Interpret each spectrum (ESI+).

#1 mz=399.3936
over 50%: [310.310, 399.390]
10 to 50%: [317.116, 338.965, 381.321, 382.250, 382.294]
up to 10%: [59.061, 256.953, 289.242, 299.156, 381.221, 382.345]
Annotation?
Unknown. Observed at 2.5 min.

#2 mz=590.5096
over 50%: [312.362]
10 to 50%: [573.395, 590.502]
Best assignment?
No annotation. Observed at 3.6 min.

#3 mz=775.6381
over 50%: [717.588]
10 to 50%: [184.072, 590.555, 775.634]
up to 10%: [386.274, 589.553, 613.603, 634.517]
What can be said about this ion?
Unknown. Observed at 6.2 min.

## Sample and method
Species: Mus musculus
Time: 16 weeks of age
Strain: C57BL/6
Treatment: high-fat diet
Material: dorsal root ganglia
Dataset: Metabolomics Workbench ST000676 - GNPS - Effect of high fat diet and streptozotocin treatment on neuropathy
